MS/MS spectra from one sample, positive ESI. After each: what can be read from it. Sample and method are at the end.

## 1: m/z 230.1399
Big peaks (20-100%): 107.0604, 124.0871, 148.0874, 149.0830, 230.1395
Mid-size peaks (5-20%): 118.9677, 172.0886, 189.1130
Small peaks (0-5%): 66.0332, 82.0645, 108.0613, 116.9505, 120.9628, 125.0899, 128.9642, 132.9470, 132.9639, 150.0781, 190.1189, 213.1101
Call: Ion formula C12H16N5+; adduct and structure open. Class: Diazines. Retention 12.2 min.
Annotated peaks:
  66.0332 C4H4N+
  107.0604 C6H7N2+
  124.0871 C6H10N3+
  148.0874 C8H10N3+ (loss of C4H6N2)
  149.0830 C7H9N4+ (loss of C5H7N)
  150.0781 C6H8N5+ (loss of C6H8)
  189.1130 C10H13N4+ (loss of C2H3N)
  230.1395 precursor

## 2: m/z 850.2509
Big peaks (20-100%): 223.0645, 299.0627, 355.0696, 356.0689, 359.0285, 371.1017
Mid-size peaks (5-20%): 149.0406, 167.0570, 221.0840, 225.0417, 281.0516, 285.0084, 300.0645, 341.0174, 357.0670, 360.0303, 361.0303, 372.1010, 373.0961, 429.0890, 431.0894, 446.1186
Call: No annotation. Retention 10.6 min.

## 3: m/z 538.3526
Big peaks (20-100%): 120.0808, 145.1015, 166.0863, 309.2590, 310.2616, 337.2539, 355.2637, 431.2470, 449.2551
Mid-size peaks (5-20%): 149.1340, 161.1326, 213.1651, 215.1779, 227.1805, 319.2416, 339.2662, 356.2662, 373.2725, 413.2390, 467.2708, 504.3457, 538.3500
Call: Ion C33H48NO5+, likely [M+H]+ of C33H47NO5; structure open. Class: Steroids and steroid derivatives. Retention 6.3 min.
Annotated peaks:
  120.0808 C8H10N+
  145.1015 C11H13+
  161.1326 C12H17+
  166.0863 C9H12NO2+
  227.1805 C17H23+
  309.2590 C23H33+
  319.2416 C24H31+
  337.2539 C24H33O+
  355.2637 C24H35O2+
  449.2551 C28H35NO4+•
  538.3500 precursor
Structure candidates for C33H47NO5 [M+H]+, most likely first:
  CC(CCC(=O)NC(Cc1ccccc1)C(=O)O)C1CCC2C3CCC4CC(O)CCC4(C)C3CC(=O)C12C (in silico): 0.18
  not listed: 0.82

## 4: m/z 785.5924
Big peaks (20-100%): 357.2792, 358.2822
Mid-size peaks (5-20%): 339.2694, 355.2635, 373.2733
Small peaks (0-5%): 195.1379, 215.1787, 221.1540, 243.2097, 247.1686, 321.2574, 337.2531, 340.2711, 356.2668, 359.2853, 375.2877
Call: Ion formula C48H81O8+; adduct and structure open. Class: Steroids and steroid derivatives. Retention 6.4 min.
Annotated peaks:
  337.2531 C24H33O+
  339.2694 C24H35O+
  355.2635 C24H35O2+
  357.2792 C24H37O2+
  373.2733 C24H37O3+
Structure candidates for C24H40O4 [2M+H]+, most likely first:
  Deoxycholic acid, CC(CCC(=O)O)C1CCC2C3CCC4CC(O)CCC4(C)C3CC(O)C12C: 0.30
  ChenoDeoxyCholic acid, CC(CCC(=O)O)C1CCC2C3C(O)CC4CC(O)CCC4(C)C3CCC12C: 0.13
  Hyodeoxycholic acid, CC(CCC(=O)O)C1CCC2C3CC(O)C4CC(O)CCC4(C)C3CCC12C: 0.05
  CC(CCC(=O)O)C1CCC2C3CCC4CC(O)CCC4(C)C3C(O)CC12C: 0.04
  1beta,3alpha-Dihydroxy-5beta-cholan-24-oic Acid, CC(CCC(=O)O)C1CCC2C3CCC4CC(O)CC(O)C4(C)C3CCC12C: 0.03
  not listed: 0.45

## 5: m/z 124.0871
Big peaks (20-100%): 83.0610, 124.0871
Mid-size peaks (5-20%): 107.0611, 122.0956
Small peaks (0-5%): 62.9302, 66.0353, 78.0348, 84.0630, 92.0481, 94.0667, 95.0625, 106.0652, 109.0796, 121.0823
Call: Ion formula C6H10N3+; adduct and structure open. Possibly formed in the source. Retention 12.2 min.
Annotated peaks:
  78.0348 C5H4N+ (loss of CH6N2)
  83.0610 C4H7N2+ (loss of C2H3N)
  107.0611 C6H7N2+ (loss of NH3)
  124.0871 precursor

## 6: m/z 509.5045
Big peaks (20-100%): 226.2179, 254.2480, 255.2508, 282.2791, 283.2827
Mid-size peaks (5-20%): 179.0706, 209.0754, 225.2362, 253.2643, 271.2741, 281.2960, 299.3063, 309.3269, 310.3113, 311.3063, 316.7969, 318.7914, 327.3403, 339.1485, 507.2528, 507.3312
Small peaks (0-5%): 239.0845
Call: Ion C32H65N2O2+, likely [M+H]+ of C32H64N2O2; structure open. Class: Fatty Acyls. Retention 10.9 min.
Annotated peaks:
  253.2643 C16H33N2+
  254.2480 C16H32NO+
  271.2741 C16H35N2O+
  281.2960 C18H37N2+
  282.2791 C18H36NO+
  299.3063 C18H39N2O+
  309.3269 C20H41N2+
  310.3113 C20H40NO+
  311.3063 C19H39N2O+
Structure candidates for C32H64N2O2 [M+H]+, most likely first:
  N-[2-(tetradecanoylamino)ethyl]hexadecanamide, CCCCCCCCCCCCCCCC(=O)NCCNC(=O)CCCCCCCCCCCCC: 0.50
  not listed: 0.50

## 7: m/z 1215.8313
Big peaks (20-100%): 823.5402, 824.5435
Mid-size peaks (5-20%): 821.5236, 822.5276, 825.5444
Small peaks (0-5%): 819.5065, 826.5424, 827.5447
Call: Not annotated. Retention 6.0 min.

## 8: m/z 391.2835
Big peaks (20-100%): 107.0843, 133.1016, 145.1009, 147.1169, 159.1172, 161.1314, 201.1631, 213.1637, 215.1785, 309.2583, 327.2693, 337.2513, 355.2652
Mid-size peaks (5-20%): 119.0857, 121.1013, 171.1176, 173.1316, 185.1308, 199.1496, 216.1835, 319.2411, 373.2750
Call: Level 2: 12-Ketolithocholic acid | C24H38O4 | [M+H]+ | CC(CCC(=O)O)C1CCC2C3CCC4CC(O)CCC4(C)C3CC(=O)C12C. Compound class: Steroids and steroid derivatives. Retention 5.8 min.
Annotated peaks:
  119.0857 C9H11+
  121.1013 C9H13+
  133.1016 C10H13+
  145.1009 C11H13+
  147.1169 C11H15+
  159.1172 C12H15+
  171.1176 C13H15+
  201.1631 C15H21+
  213.1637 C16H21+
  309.2583 C23H33+ (loss of CH6O4)
  327.2693 C23H35O+ (loss of CH2O2 + H2O)
  373.2750 C24H37O3+ (loss of H2O)

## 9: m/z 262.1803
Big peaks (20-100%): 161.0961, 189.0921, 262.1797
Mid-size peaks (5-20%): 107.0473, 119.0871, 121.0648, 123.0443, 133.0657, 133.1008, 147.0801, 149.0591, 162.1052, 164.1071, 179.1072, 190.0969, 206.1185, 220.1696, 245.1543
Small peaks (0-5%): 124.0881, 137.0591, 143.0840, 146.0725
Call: Ion formula C16H24NO2+; adduct and structure open. Retention 12.2 min.
Annotated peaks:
  121.0648 C8H9O+
  123.0443 C7H7O2+
  133.0657 C9H9O+
  133.1008 C10H13+
  137.0591 C8H9O2+
  146.0725 C10H10O+•
  147.0801 C10H11O+
  149.0591 C9H9O2+
  161.0961 C11H13O+
  164.1071 C10H14NO+ (loss of C6H10O)
  179.1072 C11H15O2+ (loss of C5H9N)
  189.0921 C12H13O2+ (loss of C4H11N)
  206.1185 C12H16NO2+ (loss of C4H8)
  220.1696 C14H22NO+ (loss of C2H2O)
  245.1543 C16H21O2+ (loss of NH3)
  262.1797 precursor

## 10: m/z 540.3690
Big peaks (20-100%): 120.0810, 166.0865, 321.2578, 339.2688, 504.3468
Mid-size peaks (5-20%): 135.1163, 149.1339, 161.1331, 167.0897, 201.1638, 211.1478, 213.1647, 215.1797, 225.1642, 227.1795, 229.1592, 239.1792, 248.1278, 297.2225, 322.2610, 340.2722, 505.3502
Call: Level 2: Phe-DCA | C33H49NO5 | [M+H]+ | C12CC(O)C3(C)C(C(C)CCC(=O)NC(Cc4ccccc4)C(=O)O)CCC3C1CCC1CC(O)CCC12C Ambiguous: Phenylalanine conjugated chenodeoxycholic acid (CC(CCC(=O)NC(Cc1ccccc1)C(=O)O)C1CCC2C3C(O)CC4CC(O)CCC4(C)C3CCC12C) fits too. Retention 6.6 min.
Annotated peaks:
  120.0810 C8H10N+
  135.1163 C10H15+
  161.1331 C12H17+
  166.0865 C9H12NO2+
  201.1638 C15H21+
  211.1478 C16H19+
  213.1647 C16H21+
  215.1797 C16H23+
  225.1642 C17H21+
  227.1795 C17H23+
  229.1592 C16H21O+
  239.1792 C18H23+
  248.1278 C14H18NO3+
  297.2225 C21H29O+
  321.2578 C24H33+
  339.2688 C24H35O+
  504.3468 C33H46NO3+ (loss of 2 H2O)

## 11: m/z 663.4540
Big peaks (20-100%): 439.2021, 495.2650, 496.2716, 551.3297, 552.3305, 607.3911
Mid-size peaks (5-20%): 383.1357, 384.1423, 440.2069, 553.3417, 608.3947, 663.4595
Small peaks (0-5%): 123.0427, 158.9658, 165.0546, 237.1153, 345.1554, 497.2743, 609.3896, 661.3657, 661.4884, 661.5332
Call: [M+H]+, C42H63O4P, CC(C)(C)c1ccc(OP(=O)(Oc2ccc(C(C)(C)C)cc2C(C)(C)C)Oc2ccc(C(C)(C)C)cc2C(C)(C)C)c(C(C)(C)C)c1, Tris(2,4-di-tert-butylphenyl)phosphate [level 2]. Belongs to Organic phosphoric acids and derivatives. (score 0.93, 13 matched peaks). Retention 11.5 min.
Annotated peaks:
  495.2650 C30H40O4P+
  551.3297 C34H48O4P+
  607.3911 C38H56O4P+ (loss of C4H8)
  663.4595 precursor

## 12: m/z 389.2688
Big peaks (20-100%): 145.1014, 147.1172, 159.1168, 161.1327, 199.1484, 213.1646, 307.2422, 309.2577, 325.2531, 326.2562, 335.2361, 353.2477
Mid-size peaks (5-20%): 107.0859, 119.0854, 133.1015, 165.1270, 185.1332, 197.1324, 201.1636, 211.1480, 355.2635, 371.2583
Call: Ion formula C24H37O4+; adduct and structure open. Retention 6.1 min.
Annotated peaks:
  107.0859 C8H11+
  119.0854 C9H11+
  133.1015 C10H13+
  145.1014 C11H13+
  147.1172 C11H15+
  159.1168 C12H15+
  161.1327 C12H17+
  165.1270 C11H17O+
  185.1332 C14H17+
  197.1324 C15H17+
  199.1484 C15H19+
  201.1636 C15H21+
  211.1480 C16H19+
  213.1646 C16H21+
  307.2422 C23H31+ (loss of CH6O4)
  309.2577 C23H33+ (loss of CH4O4)
  325.2531 C23H33O+ (loss of CH2O2 + H2O)
  353.2477 C24H33O2+ (loss of 2 H2O)
  371.2583 C24H35O3+ (loss of H2O)

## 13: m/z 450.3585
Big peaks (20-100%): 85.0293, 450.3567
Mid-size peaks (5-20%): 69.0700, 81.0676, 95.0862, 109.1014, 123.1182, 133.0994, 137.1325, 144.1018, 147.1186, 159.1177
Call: Ion formula C27H48NO4+; adduct and structure open. Class: Prenol lipids. Retention 6.9 min.
Annotated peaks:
  69.0700 C5H9+
  85.0293 C4H5O2+
  95.0862 C7H11+
  109.1014 C8H13+
  137.1325 C10H17+
  144.1018 C7H14NO2+
  159.1177 C12H15+
  450.3567 precursor

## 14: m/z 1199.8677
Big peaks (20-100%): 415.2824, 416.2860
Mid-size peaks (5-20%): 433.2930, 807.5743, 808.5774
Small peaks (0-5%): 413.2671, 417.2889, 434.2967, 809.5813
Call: Unknown. Retention 6.4 min.

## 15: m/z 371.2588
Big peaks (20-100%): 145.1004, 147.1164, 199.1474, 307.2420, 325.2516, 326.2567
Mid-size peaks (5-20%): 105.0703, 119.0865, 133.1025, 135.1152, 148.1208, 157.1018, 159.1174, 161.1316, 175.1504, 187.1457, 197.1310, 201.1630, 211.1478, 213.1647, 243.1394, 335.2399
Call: Ion formula C24H35O3+; adduct and structure open. Class: Steroids and steroid derivatives. Retention 6.1 min.
Annotated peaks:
  105.0703 C8H9+
  119.0865 C9H11+
  145.1004 C11H13+
  147.1164 C11H15+
  157.1018 C12H13+
  159.1174 C12H15+
  161.1316 C12H17+
  199.1474 C15H19+
  201.1630 C15H21+
  211.1478 C16H19+
  213.1647 C16H21+
  307.2420 C23H31+ (loss of CH2O2 + H2O)
Structure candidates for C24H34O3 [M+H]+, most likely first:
  CC(CCC(=O)O)C1CCC2C3C=CC4C=CCCC4(C)C3CC(=O)C12C (in silico): 0.10
  3-Oxo-5beta-chola-8(14),11-dien-24-oic Acid, CC(CCC(=O)O)C1CCC2=C3CCC4CC(=O)CCC4(C)C3C=CC21C: 0.04
  not listed: 0.86

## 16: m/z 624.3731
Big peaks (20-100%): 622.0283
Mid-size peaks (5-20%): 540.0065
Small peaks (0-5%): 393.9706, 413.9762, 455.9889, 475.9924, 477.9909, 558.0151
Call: Unassigned. Retention 5.8 min.

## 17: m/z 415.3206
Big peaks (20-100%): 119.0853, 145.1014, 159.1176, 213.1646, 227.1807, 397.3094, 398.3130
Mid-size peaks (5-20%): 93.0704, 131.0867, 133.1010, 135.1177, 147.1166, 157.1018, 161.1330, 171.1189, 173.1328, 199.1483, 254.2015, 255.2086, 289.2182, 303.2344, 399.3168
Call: [M+H-2H2O]+ of trihydroxycholestanoic acid (C27H46O5); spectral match. CC(CCCC(C)C1CCC2C3C(O)CC4CC(O)CCC4(C)C3CC(O)C12C)C(=O)O. Retention 6.5 min.
Annotated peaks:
  119.0853 C9H11+
  133.1010 C10H13+
  135.1177 C10H15+
  145.1014 C11H13+
  147.1166 C11H15+
  157.1018 C12H13+
  159.1176 C12H15+
  161.1330 C12H17+
  173.1328 C13H17+
  199.1483 C15H19+
  213.1646 C16H21+
  397.3094 C27H41O2+ (loss of H2O)

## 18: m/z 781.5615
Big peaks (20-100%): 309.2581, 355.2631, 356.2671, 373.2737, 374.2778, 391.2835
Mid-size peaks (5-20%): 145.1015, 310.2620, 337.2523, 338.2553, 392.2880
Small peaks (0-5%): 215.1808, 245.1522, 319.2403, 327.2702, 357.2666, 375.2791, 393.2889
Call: Ion formula C48H77O8+; adduct and structure open. Class: Steroids and steroid derivatives. Retention 6.1 min.
Annotated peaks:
  145.1015 C11H13+
  309.2581 C23H33+
  337.2523 C24H33O+
  355.2631 C24H35O2+
  373.2737 C24H37O3+
  391.2835 C24H39O4+

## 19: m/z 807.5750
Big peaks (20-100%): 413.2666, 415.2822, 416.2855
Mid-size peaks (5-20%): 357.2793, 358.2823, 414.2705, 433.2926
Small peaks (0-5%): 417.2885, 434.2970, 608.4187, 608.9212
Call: Ion formula C48H80NaO8+; adduct and structure open. Class: Steroids and steroid derivatives. Retention 6.4 min.
Annotated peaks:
  357.2793 C24H37O2+
  413.2666 C24H38NaO4+
  415.2822 C24H40NaO4+
  433.2926 C24H42NaO5+

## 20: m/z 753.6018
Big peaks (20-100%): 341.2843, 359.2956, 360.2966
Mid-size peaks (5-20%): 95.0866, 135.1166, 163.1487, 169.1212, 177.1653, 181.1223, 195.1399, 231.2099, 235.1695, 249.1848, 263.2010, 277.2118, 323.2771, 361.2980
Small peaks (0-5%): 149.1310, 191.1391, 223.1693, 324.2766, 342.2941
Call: Ion formula C48H81O6+; adduct and structure open. Class: Steroids and steroid derivatives. Retention 7.3 min.
Annotated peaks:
  135.1166 C10H15+
  163.1487 C12H19+
  181.1223 C11H17O2+
  223.1693 C14H23O2+
  235.1695 C15H23O2+
  249.1848 C16H25O2+
  263.2010 C17H27O2+
  341.2843 C24H37O+
  359.2956 C24H39O2+

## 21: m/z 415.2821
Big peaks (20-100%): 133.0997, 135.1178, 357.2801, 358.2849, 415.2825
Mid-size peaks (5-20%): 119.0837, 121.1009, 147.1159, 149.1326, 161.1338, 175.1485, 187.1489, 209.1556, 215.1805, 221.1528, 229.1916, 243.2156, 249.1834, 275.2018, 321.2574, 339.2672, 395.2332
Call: Ion C24H40NaO4+, likely [M+Na]+ of C24H40O4; structure open. Class: Steroids and steroid derivatives. Retention 6.0 min.
Annotated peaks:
  121.1009 C9H13+
  135.1178 C10H15+
  149.1326 C11H17+
  175.1485 C13H19+
  187.1489 C14H19+
  215.1805 C16H23+
  249.1834 C14H26NaO2+
  275.2018 C18H27O2+
  321.2574 C24H33+ (loss of H7NaO4)
  339.2672 C22H36NaO+ (loss of C2H4O3)
  357.2801 C24H37O2+ (loss of H3NaO2)
  415.2825 precursor
Structure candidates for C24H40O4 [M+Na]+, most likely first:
  Deoxycholic acid, CC(CCC(=O)O)C1CCC2C3CCC4CC(O)CCC4(C)C3CC(O)C12C: 0.27
  CC(CCC(=O)O)C1CCC2C3CCC4CC(O)CCC4(C)C3C(O)CC12C: 0.11
  3beta,4beta-Dihydroxy-5beta-cholan-24-oic acid, CC(CCC(=O)O)C1CCC2C3CCC4C(O)C(O)CCC4(C)C3CCC12C: 0.06
  1beta,3alpha-Dihydroxy-5beta-cholan-24-oic Acid, CC(CCC(=O)O)C1CCC2C3CCC4CC(O)CC(O)C4(C)C3CCC12C: 0.05
  CC(CC(=O)O)C1CCC2C3C(O)C(C)C4CC(O)CCC4(C)C3CCC12C: 0.05
  not listed: 0.46

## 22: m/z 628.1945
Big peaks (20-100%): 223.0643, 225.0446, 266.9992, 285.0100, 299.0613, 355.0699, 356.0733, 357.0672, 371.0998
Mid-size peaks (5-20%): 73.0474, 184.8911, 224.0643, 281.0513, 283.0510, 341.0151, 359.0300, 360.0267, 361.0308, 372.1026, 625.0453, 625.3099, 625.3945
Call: No confident match or formula. Retention 9.2 min.

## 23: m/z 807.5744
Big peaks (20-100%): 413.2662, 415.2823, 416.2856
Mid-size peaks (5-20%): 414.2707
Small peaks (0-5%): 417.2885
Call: Ion formula C48H80NaO8+; adduct and structure open. Retention 6.0 min.
Annotated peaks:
  413.2662 C24H38NaO4+
  415.2823 C24H40NaO4+

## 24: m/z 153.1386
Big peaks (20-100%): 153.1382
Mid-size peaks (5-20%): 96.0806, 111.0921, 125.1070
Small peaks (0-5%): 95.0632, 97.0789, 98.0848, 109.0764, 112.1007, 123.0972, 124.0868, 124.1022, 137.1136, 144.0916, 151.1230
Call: Ion formula C9H17N2+; adduct and structure open. Class: Azepanes. Retention 12.2 min.
Annotated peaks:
  96.0806 C6H10N+ (loss of C3H7N)
  109.0764 C6H9N2+ (loss of C3H8)
  111.0921 C6H11N2+ (loss of C3H6)
  125.1070 C7H13N2+ (loss of C2H4)
  153.1382 precursor

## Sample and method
Organism: Acinonyx jubatus
Instrument: maXis
Sample: treatment: diet change to new meat diet; time: Pre-transition; material: feces; method: C18 positive ESI maXis; health: healthy
Data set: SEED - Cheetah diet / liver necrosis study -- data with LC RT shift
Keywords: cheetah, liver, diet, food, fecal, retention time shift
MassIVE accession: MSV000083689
